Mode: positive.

{"spectrum": "S1", "pepmass": 491.2064, "charge": "1+", "collision_energy": 27.5, "ms2": [[103.055, 12, "C8H7+"], [122.036, 10], [131.049, 18, "C9H7O+"], [137.060, 100, "C8H9O2+"], [163.075, 27, "C10H11O2+"], [175.075, 8, "C11H11O2+"], [187.075, 22, "C12H11O2+"], [297.112, 8, "C18H17O4+ (loss of C11H14O3)"], [323.128, 13, "C20H19O4+ (loss of C9H12O3)"], [349.143, 9, "C22H21O4+ (loss of C7H10O3)"]]}
Result: Ion C29H31O7+, likely [M+H]+ of C29H30O7; structure open.

{"spectrum": "S2", "pepmass": 492.2437, "charge": "1+", "collision_energy": 27.5, "ms2": [[71.050, 4, "C4H7O+"], [81.070, 6, "C6H9+"], [85.029, 5, "C4H5O2+"], [95.050, 100, "C6H7O+"], [99.044, 21, "C5H7O2+"], [107.086, 5, "C8H11+"], [133.101, 7, "C10H13+"], [151.112, 5, "C10H15O+"], [153.091, 26, "C9H13O2+"], [209.153, 39, "C13H21O2+"]]}
Result: Ion C22H38NO11+, likely [M+NH4]+ of C22H34O11; structure open.

{"spectrum": "S3", "pepmass": 492.2071, "charge": "1+", "collision_energy": 27.5, "ms2": [[57.034, 8, "C3H5O+"], [70.066, 12], [71.050, 64, "C4H7O+"], [83.050, 9, "C5H7O+"], [85.029, 100, "C4H5O2+"], [97.029, 10, "C5H5O2+"], [121.065, 19, "C8H9O+"], [129.055, 41, "C6H9O3+"], [145.049, 11, "C6H9O4+"], [147.065, 22, "C6H11O4+"]]}
Result: Ion C21H34NO12+, likely [M+NH4]+ of C21H30O12; structure open.

{"spectrum": "S4", "pepmass": 490.3310, "charge": "1+", "collision_energy": 27.5, "ms2": [[81.070, 51, "C6H9+"], [93.070, 53, "C7H9+"], [105.070, 83, "C8H9+"], [119.086, 63, "C9H11+"], [128.071, 66, "C6H10NO2+"], [145.101, 52, "C11H13+"], [380.259, 46, "C25H34NO2+ (loss of C7H10O)"], [398.269, 98, "C25H36NO3+ (loss of C7H8)"], [472.320, 46], [490.331, 100, "C32H44NO3+ precursor"]]}
Result: The ion is best explained as C32H44NO3+.

{"spectrum": "S5", "pepmass": 490.3157, "charge": "1+", "collision_energy": 27.5, "ms2": [[87.045, 11, "C4H7O2+"], [118.065, 5, "C8H8N+"], [146.096, 5, "C10H12N+"], [165.091, 7, "C10H13O2+"], [318.242, 6], [340.263, 5], [368.258, 19, "C24H34NO2+ (loss of C4H10O4)"], [386.269, 21, "C24H36NO3+ (loss of C4H8O3)"], [404.280, 8, "C24H38NO4+ (loss of C4H6O2)"], [490.316, 100, "C28H44NO6+ precursor"]]}
Result: Formula only (level 4): ion C28H44NO6+; adduct uncertain.

{"spectrum": "S6", "pepmass": 489.1963, "charge": "1+", "collision_energy": 27.5, "ms2": [[55.055, 14, "C4H7+"], [81.070, 9, "C6H9+"], [83.086, 7, "C6H11+"], [86.097, 10], [125.023, 18, "C6H5O3+"], [141.054, 11, "C7H9O3+"], [153.055, 11, "C8H9O3+"], [165.091, 19, "C10H13O2+"], [223.133, 65, "C13H19O3+"], [241.143, 100, "C13H21O4+"]]}
Result: Ion C22H33O12+, likely [M+H]+ of C22H32O12; structure open.

{"spectrum": "S7", "pepmass": 489.3573, "charge": "1+", "collision_energy": 27.5, "ms2": [[67.055, 79, "C5H7+"], [79.055, 29, "C6H7+"], [81.071, 37, "C6H9+"], [91.055, 22, "C7H7+"], [93.070, 35, "C7H9+"], [95.086, 30, "C7H11+"], [105.070, 24, "C8H9+"], [109.102, 43, "C8H13+"], [119.086, 28, "C9H11+"], [489.357, 100, "C30H49O5+ precursor"]]}
Result: The ion is C30H49O5+.

{"spectrum": "S8", "pepmass": 492.2435, "charge": "1+", "collision_energy": 27.5, "ms2": [[69.034, 20, "C4H5O+"], [81.034, 19, "C5H5O+"], [85.029, 48, "C4H5O2+"], [87.008, 19, "C3H3O3+"], [105.019, 25, "C3H5O4+"], [121.101, 64, "C9H13+"], [127.039, 31, "C6H7O3+"], [191.143, 38, "C13H19O+"], [209.154, 30, "C13H21O2+"], [227.164, 100, "C13H23O3+"]]}
Result: Ion C22H38NO11+, likely [M+NH4]+ of C22H34O11; structure open.

{"spectrum": "S9", "pepmass": 491.3363, "charge": "1+", "collision_energy": 27.5, "ms2": [[67.055, 6, "C5H7+"], [81.071, 5, "C6H9+"], [91.055, 3], [93.070, 2], [95.086, 4, "C7H11+"], [109.102, 8, "C8H13+"], [119.086, 4], [123.117, 8, "C9H15+"], [137.096, 14, "C9H13O+"], [165.091, 100, "C10H13O2+"]]}
Result: Tentative composition C29H47O6+. Likely class: Prenol lipids.

{"spectrum": "S10", "pepmass": 489.3573, "charge": "1+", "collision_energy": 27.5, "ms2": [[55.055, 47, "C4H7+"], [67.055, 71, "C5H7+"], [69.071, 52, "C5H9+"], [81.071, 83, "C6H9+"], [91.055, 48, "C7H7+"], [93.071, 49, "C7H9+"], [95.086, 61, "C7H11+"], [105.070, 45, "C8H9+"], [471.347, 100, "C30H47O4+ (loss of H2O)"], [489.357, 68, "C30H49O5+ precursor"]]}
Result: The ion is C30H49O5+.

{"spectrum": "S11", "pepmass": 491.2999, "charge": "1+", "collision_energy": 27.5, "ms2": [[55.055, 2], [67.055, 2], [81.070, 3], [89.039, 5, "C7H5+"], [117.034, 6, "C8H5O+"], [135.044, 13, "C8H7O2+"], [145.028, 10, "C9H5O2+"], [163.039, 100, "C9H7O3+"], [337.274, 2], [491.299, 4, "C28H43O7+ precursor"]]}
Result: Tentative composition C28H43O7+.

{"spectrum": "S12", "pepmass": 492.3081, "charge": "1+", "collision_energy": 27.5, "ms2": [[60.082, 7, "C3H10N+"], [67.055, 1], [71.074, 3], [86.097, 32, "C5H12N+"], [98.985, 4, "H4O4P+"], [104.107, 3], [125.000, 22, "C2H6O4P+"], [184.073, 100, "C5H15NO4P+"], [474.297, 1], [492.307, 1, "C24H47NO7P+ precursor"]]}
Result: [M+H]+ of LPC 16:2, C24H46NO7P (rule-based lipid annotation).

{"spectrum": "S13", "pepmass": 490.2279, "charge": "1+", "collision_energy": 27.5, "ms2": [[55.055, 14, "C4H7+"], [70.935, 6], [73.065, 7, "C4H9O+"], [85.029, 6, "C4H5O2+"], [149.023, 100, "C8H5O3+"], [175.075, 12, "C11H11O2+"], [203.070, 12, "C12H11O3+"], [221.081, 6, "C12H13O4+"], [275.127, 7], [293.138, 43, "C16H21O5+ (loss of C6H15NO6)"]]}
Result: Ion C22H36NO11+, likely [M+NH4]+ of C22H32O11; structure open.

{"spectrum": "S14", "pepmass": 491.3001, "charge": "1+", "collision_energy": 27.5, "ms2": [[55.055, 8, "C4H7+"], [67.055, 11, "C5H7+"], [69.071, 12, "C5H9+"], [81.070, 14, "C6H9+"], [91.055, 13, "C7H7+"], [95.086, 13, "C7H11+"], [119.049, 25, "C8H7O+"], [147.044, 100, "C9H7O2+"], [165.055, 9, "C9H9O3+"], [327.253, 16, "C19H35O4+ (loss of C9H8O3)"]]}
Result: The ion is C28H43O7+.

{"spectrum": "S15", "pepmass": 489.2846, "charge": "1+", "collision_energy": 27.5, "ms2": [[67.055, 9, "C5H7+"], [69.071, 5, "C5H9+"], [79.055, 6, "C6H7+"], [81.070, 11, "C6H9+"], [91.055, 8, "C7H7+"], [95.086, 11, "C7H11+"], [119.049, 19, "C8H7O+"], [147.044, 100, "C9H7O2+"], [165.055, 17, "C9H9O3+"], [325.238, 13, "C19H33O4+ (loss of C9H8O3)"]]}
Result: The ion is C28H41O7+.

{"spectrum": "S16", "pepmass": 489.1907, "charge": "1+", "collision_energy": 27.5, "ms2": [[91.055, 8, "C7H7+"], [122.036, 9], [137.060, 100, "C8H9O2+"], [147.080, 7, "C10H11O+"], [161.060, 12, "C10H9O2+"], [175.075, 46, "C11H11O2+"], [187.075, 21, "C12H11O2+"], [285.112, 21, "C17H17O4+"], [297.112, 9, "C18H17O4+ (loss of C11H12O3)"], [309.112, 9, "C19H17O4+ (loss of C10H12O3)"]]}
Result: The ion is C29H29O7+.

{"spectrum": "S17", "pepmass": 491.3365, "charge": "1+", "collision_energy": 27.5, "ms2": [[67.055, 5, "C5H7+"], [79.055, 2], [81.070, 6, "C6H9+"], [95.086, 4, "C7H11+"], [109.101, 7, "C8H13+"], [119.086, 4], [122.073, 2], [123.117, 7, "C9H15+"], [137.096, 13, "C9H13O+"], [165.091, 100, "C10H13O2+"]]}
Result: Tentative composition C29H47O6+. Likely class: Prenol lipids.

{"spectrum": "S18", "pepmass": 490.1554, "charge": "1+", "collision_energy": 27.5, "ms2": [[69.034, 21, "C4H5O+"], [81.034, 22, "C5H5O+"], [85.029, 57, "C4H5O2+"], [87.008, 22, "C3H3O3+"], [97.029, 26, "C5H5O2+"], [109.029, 25, "C6H5O2+"], [127.039, 42, "C6H7O3+"], [175.039, 36, "C10H7O3+"], [207.065, 100, "C11H11O4+"], [225.076, 42, "C11H13O5+"]]}
Result: The ion is C20H28NO13+.

{"spectrum": "S19", "pepmass": 489.2845, "charge": "1+", "collision_energy": 27.5, "ms2": [[67.055, 19, "C5H7+"], [79.055, 10, "C6H7+"], [81.070, 20, "C6H9+"], [91.055, 17, "C7H7+"], [93.070, 11, "C7H9+"], [95.086, 18, "C7H11+"], [119.049, 27, "C8H7O+"], [147.044, 100, "C9H7O2+"], [165.055, 11, "C9H9O3+"], [325.237, 18]]}
Result: The ion is C28H41O7+.

{"spectrum": "S20", "pepmass": 491.1183, "charge": "1+", "collision_energy": 27.5, "ms2": [[295.060, 100, "C17H11O5+ (loss of C6H12O7)"], [321.076, 22, "C19H13O5+ (loss of C4H10O7)"], [325.070, 45, "C18H13O6+ (loss of C5H10O6)"], [341.065, 40, "C18H13O7+ (loss of C5H10O5)"], [349.070, 19], [353.065, 33], [371.076, 25, "C19H15O8+ (loss of C4H8O4)"], [395.076, 38], [437.087, 20, "C23H17O9+ (loss of 3 H2O)"], [455.097, 19]]}
Result: Ion C23H23O12+, likely [M+H]+ of C23H22O12; structure open.

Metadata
Organism listed for the study: Passiflora edulis
Mass spectrometer: Q Exactive
Project: Reference metabolome of Passiflora edulis, several tissues, redundant spectra removed
